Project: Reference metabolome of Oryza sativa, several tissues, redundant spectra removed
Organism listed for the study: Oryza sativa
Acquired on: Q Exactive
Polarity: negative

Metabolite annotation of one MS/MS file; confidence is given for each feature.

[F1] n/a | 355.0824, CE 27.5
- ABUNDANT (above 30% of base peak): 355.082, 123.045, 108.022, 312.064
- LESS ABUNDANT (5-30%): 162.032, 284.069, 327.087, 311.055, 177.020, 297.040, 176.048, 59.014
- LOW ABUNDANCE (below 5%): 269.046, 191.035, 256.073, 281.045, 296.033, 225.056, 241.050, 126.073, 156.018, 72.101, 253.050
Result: Likely formula C19H16O7 ([M-H]-, ion C19H15O7-). Confidence 0.98.
Assigned peaks: 59.014 = C2H3O2- | 108.022 = C6H4O2-• | 123.045 = C7H7O2- | 162.032 = C9H6O3-• | 176.048 = C10H8O3-• | 177.020 = C9H5O4- loss of C10H10O3 | 191.035 = C10H7O4- loss of C9H8O3 | 225.056 = C14H9O3- loss of C5H6O4 | 241.050 = C14H9O4- loss of C5H6O3 | 253.050 = C15H9O4- loss of C4H6O3 | 269.046 = C15H9O5- loss of C4H6O2 | 281.045 = C16H9O5- loss of C3H6O2 | 284.069 = C16H12O5-• | 297.040 = C16H9O6- loss of C3H6O | 311.055 = C17H11O6- loss of C2H4O | 312.064 = C17H12O6-• | 327.087 = C18H15O6- loss of CO | 355.082 = precursor

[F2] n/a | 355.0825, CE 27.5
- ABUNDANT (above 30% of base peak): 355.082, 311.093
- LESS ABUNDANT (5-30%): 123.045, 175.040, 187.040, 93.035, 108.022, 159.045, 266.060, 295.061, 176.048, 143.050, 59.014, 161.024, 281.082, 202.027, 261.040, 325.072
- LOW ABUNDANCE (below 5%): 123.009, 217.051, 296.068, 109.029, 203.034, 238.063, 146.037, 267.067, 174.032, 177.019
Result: Composition C19H15O7-; not identified further. Confidence 0.99.
Assigned peaks: 59.014 = C2H3O2- | 93.035 = C6H5O- | 108.022 = C6H4O2-• | 109.029 = C6H5O2- | 123.045 = C7H7O2- | 143.050 = C10H7O- | 159.045 = C10H7O2- loss of C9H8O5 | 161.024 = C9H5O3- loss of C10H10O4 | 175.040 = C10H7O3- loss of C9H8O4 | 176.048 = C10H8O3-• | 177.019 = C9H5O4- loss of C10H10O3 | 187.040 = C11H7O3- loss of C8H8O4 | 202.027 = C11H6O4-• | 203.034 = C11H7O4- loss of C8H8O3 | 217.051 = C12H9O4- loss of C7H6O3 | 261.040 = C13H9O6- loss of C6H6O | 267.067 = C16H11O4- loss of C3H4O3 | 281.082 = C17H13O4- loss of C2H2O3 | 295.061 = C17H11O5- loss of C2H4O2 | 311.093 = C18H15O5- loss of CO2 | 325.072 = C18H13O6- loss of CH2O | 355.082 = precursor

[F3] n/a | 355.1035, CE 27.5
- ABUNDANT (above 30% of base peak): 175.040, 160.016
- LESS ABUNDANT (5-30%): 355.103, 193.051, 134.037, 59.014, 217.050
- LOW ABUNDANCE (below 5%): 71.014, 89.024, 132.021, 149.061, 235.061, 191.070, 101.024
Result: Likely formula C16H20O9 ([M-H]-, ion C16H19O9-). Likely class: Cinnamic acids and derivatives. Confidence 1.00.
Structure candidates for C16H20O9 [M-H]-, most likely first: COc1cc(C=CC(=O)OC2C(O)OC(CO)C(O)C2O)ccc1O (0.47) | HY-N2723, COc1cc(C=CC(=O)OCC2OC(O)C(O)C(O)C2O)ccc1O (0.04) | Feruloyl Hexoside, COc1cc(C=CC(=O)OC2OC(CO)C(O)C(O)C2O)ccc1O (0.04) | something else (0.45)
Assigned peaks: 59.014 = C2H3O2- | 175.040 = C10H7O3- loss of C6H12O6 | 193.051 = C10H9O4- loss of C6H10O5 | 217.050 = C12H9O4- loss of C4H10O5 | 355.103 = precursor
